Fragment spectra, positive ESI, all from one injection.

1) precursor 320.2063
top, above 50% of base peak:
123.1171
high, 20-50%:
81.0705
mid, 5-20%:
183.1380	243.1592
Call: Ion C15H30NO6+, likely [M+NH4]+ of C15H26O6; structure open. Confidence 0.97. Retention time: 568 s.
Candidates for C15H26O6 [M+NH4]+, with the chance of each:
  2,2-bis(acetyloxymethyl)heptyl acetate, CCCCCC(COC(C)=O)(COC(C)=O)COC(C)=O 32%
  (6,7-diacetyloxy-5-ethylheptyl) acetate, CCC(CCCCOC(C)=O)C(COC(C)=O)OC(C)=O 4%
  CCCCCCC(OC(C)=O)C(COC(C)=O)OC(C)=O (in silico) 4%
  none of these 60%
Fragment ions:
  81.0705 = C6H9+
  123.1171 = C9H15+ loss of C6H15NO6
  183.1380 = C11H19O2+ loss of C4H11NO4
  243.1592 = C13H23O4+ loss of C2H7NO2

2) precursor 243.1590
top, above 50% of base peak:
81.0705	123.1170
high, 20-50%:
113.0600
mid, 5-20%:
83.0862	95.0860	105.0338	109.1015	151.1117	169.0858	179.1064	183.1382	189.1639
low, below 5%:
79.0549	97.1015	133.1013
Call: Ion C13H23O4+, likely [M+H]+ of C13H22O4; structure open. Confidence 0.91. Retention time: 570 s.
Fragment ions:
  79.0549 = C6H7+ loss of C7H16O4
  81.0705 = C6H9+ loss of C7H14O4
  83.0862 = C6H11+ loss of C7H12O4
  95.0860 = C7H11+ loss of C6H12O4
  97.1015 = C7H13+ loss of C6H10O4
  105.0338 = C7H5O+ loss of C6H18O3
  109.1015 = C8H13+ loss of C5H10O4
  113.0600 = C6H9O2+ loss of C7H14O2
  123.1170 = C9H15+ loss of C4H8O4
  133.1013 = C10H13+ loss of C3H10O4
  151.1117 = C10H15O+ loss of C3H8O3
  169.0858 = C9H13O3+ loss of C4H10O
  179.1064 = C11H15O2+ loss of C2H8O2
  183.1382 = C11H19O2+ loss of C2H4O2

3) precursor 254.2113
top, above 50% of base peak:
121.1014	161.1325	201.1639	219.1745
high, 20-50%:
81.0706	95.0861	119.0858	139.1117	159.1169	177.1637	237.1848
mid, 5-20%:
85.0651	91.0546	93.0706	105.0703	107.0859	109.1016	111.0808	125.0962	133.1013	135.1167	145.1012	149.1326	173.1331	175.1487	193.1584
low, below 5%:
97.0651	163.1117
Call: The ion is C15H28NO2+. Confidence 1.00. Retention time: 577 s.
Fragment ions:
  81.0706 = C6H9+ loss of C9H19NO2
  85.0651 = C5H9O+ loss of C10H19NO
  91.0546 = C7H7+ loss of C8H21NO2
  93.0706 = C7H9+ loss of C8H19NO2
  95.0861 = C7H11+ loss of C8H17NO2
  97.0651 = C6H9O+ loss of C9H19NO
  105.0703 = C8H9+ loss of C7H19NO2
  107.0859 = C8H11+ loss of C7H17NO2
  109.1016 = C8H13+ loss of C7H15NO2
  111.0808 = C7H11O+ loss of C8H17NO
  119.0858 = C9H11+ loss of C6H17NO2
  121.1014 = C9H13+ loss of C6H15NO2
  125.0962 = C8H13O+ loss of C7H15NO
  133.1013 = C10H13+ loss of C5H15NO2
  135.1167 = C10H15+ loss of C5H13NO2
  139.1117 = C9H15O+ loss of C6H13NO
  149.1326 = C11H17+ loss of C4H11NO2
  159.1169 = C12H15+ loss of C3H13NO2
  161.1325 = C12H17+ loss of C3H11NO2
  173.1331 = C13H17+ loss of C2H11NO2
  175.1487 = C13H19+ loss of C2H9NO2
  177.1637 = C13H21+ loss of C2H7NO2
  193.1584 = C13H21O+ loss of C2H7NO
  201.1639 = C15H21+ loss of 2 H2O + NH3
  219.1745 = C15H23O+ loss of H2O + NH3
  237.1848 = C15H25O2+ loss of NH3

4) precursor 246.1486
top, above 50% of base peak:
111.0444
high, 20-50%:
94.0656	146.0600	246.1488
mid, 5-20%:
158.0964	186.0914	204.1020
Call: Ion C15H20NO2+, likely [M+H]+ of C15H19NO2; structure open. Confidence 0.82. Retention time: 578 s.
Fragment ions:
  94.0656 = C6H8N+ loss of C9H12O2
  111.0444 = C6H7O2+ loss of C9H13N
  146.0600 = C9H8NO+ loss of C6H12O
  158.0964 = C11H12N+ loss of C4H8O2
  186.0914 = C12H12NO+ loss of C3H8O
  204.1020 = C12H14NO2+ loss of C3H6
  246.1488 = precursor

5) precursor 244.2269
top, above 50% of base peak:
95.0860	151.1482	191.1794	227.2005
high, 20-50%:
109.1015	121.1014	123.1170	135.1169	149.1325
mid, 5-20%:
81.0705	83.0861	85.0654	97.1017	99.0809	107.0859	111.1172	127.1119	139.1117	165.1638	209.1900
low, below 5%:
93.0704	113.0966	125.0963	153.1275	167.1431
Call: The ion is C14H30NO2+. Confidence 1.00. Retention time: 582 s.
Fragment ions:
  81.0705 = C6H9+ loss of C8H21NO2
  83.0861 = C6H11+ loss of C8H19NO2
  85.0654 = C5H9O+ loss of C9H21NO
  93.0704 = C7H9+ loss of C7H21NO2
  95.0860 = C7H11+ loss of C7H19NO2
  97.1017 = C7H13+ loss of C7H17NO2
  99.0809 = C6H11O+ loss of C8H19NO
  107.0859 = C8H11+ loss of C6H19NO2
  109.1015 = C8H13+ loss of C6H17NO2
  111.1172 = C8H15+ loss of C6H15NO2
  113.0966 = C7H13O+ loss of C7H17NO
  121.1014 = C9H13+ loss of C5H17NO2
  123.1170 = C9H15+ loss of C5H15NO2
  125.0963 = C8H13O+ loss of C6H17NO
  127.1119 = C8H15O+ loss of C6H15NO
  149.1325 = C11H17+ loss of C3H13NO2
  151.1482 = C11H19+ loss of C3H11NO2
  165.1638 = C12H21+ loss of C2H9NO2
  167.1431 = C11H19O+ loss of C3H11NO
  191.1794 = C14H23+ loss of 2 H2O + NH3
  209.1900 = C14H25O+ loss of H2O + NH3
  227.2005 = C14H27O2+ loss of NH3

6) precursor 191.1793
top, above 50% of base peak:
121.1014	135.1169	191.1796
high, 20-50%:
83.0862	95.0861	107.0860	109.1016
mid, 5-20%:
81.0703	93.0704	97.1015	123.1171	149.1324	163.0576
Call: The ion is C14H23+. Confidence 1.00. Retention time: 582 s.
Fragment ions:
  81.0703 = C6H9+ loss of C8H14
  83.0862 = C6H11+ loss of C8H12
  93.0704 = C7H9+ loss of C7H14
  95.0861 = C7H11+ loss of C7H12
  97.1015 = C7H13+ loss of C7H10
  107.0860 = C8H11+ loss of C6H12
  109.1016 = C8H13+ loss of C6H10
  121.1014 = C9H13+ loss of C5H10
  123.1171 = C9H15+ loss of C5H8
  135.1169 = C10H15+ loss of C4H8
  149.1324 = C11H17+ loss of C3H6
  191.1796 = precursor

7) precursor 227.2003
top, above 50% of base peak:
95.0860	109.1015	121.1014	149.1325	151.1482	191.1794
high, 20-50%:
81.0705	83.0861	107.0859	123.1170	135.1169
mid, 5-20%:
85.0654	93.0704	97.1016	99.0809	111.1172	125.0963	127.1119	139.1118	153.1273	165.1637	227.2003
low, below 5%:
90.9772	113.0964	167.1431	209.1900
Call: The ion is C14H27O2+. Confidence 1.00. Retention time: 582 s.
Fragment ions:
  81.0705 = C6H9+ loss of C8H18O2
  83.0861 = C6H11+ loss of C8H16O2
  85.0654 = C5H9O+ loss of C9H18O
  93.0704 = C7H9+ loss of C7H18O2
  95.0860 = C7H11+ loss of C7H16O2
  97.1016 = C7H13+ loss of C7H14O2
  99.0809 = C6H11O+ loss of C8H16O
  107.0859 = C8H11+ loss of C6H16O2
  109.1015 = C8H13+ loss of C6H14O2
  111.1172 = C8H15+ loss of C6H12O2
  113.0964 = C7H13O+ loss of C7H14O
  121.1014 = C9H13+ loss of C5H14O2
  123.1170 = C9H15+ loss of C5H12O2
  125.0963 = C8H13O+ loss of C6H14O
  127.1119 = C8H15O+ loss of C6H12O
  139.1118 = C9H15O+ loss of C5H12O
  149.1325 = C11H17+ loss of C3H10O2
  151.1482 = C11H19+ loss of C3H8O2
  153.1273 = C10H17O+ loss of C4H10O
  165.1637 = C12H21+ loss of C2H6O2
  167.1431 = C11H19O+ loss of C3H8O
  191.1794 = C14H23+ loss of 2 H2O
  209.1900 = C14H25O+ loss of H2O
  227.2003 = precursor

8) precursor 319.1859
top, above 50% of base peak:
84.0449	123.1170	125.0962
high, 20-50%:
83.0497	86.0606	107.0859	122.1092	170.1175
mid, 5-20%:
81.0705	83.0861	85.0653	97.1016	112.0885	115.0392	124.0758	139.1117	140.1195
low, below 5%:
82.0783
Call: Ion formula probably C14H27N2O6+. This ion alone may not settle the call. Confidence 0.60. Retention time: 582 s.
Fragment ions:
  81.0705 = C6H9+
  83.0497 = C5H7O+
  83.0861 = C6H11+
  84.0449 = C4H6NO+
  85.0653 = C5H9O+
  86.0606 = C4H8NO+
  97.1016 = C7H13+
  107.0859 = C8H11+
  115.0392 = C5H7O3+
  123.1170 = C9H15+ loss of C5H12N2O6
  124.0758 = C7H10NO+ loss of C7H17NO5
  125.0962 = C8H13O+ loss of C6H14N2O5
  139.1117 = C9H15O+ loss of C5H12N2O5
  170.1175 = C9H16NO2+ loss of C5H11NO4

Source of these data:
Source given for the study: environmental samples
Instrument: Q Exactive
Study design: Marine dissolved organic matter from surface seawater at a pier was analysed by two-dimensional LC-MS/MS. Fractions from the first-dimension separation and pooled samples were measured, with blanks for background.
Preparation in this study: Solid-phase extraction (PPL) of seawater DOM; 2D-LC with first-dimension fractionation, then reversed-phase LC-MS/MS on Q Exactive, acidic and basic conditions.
Method: acidic mobile phase
Material: seawater dissolved organic matter
Setting: surface seawater, pier
Data set: 2D-DOM I
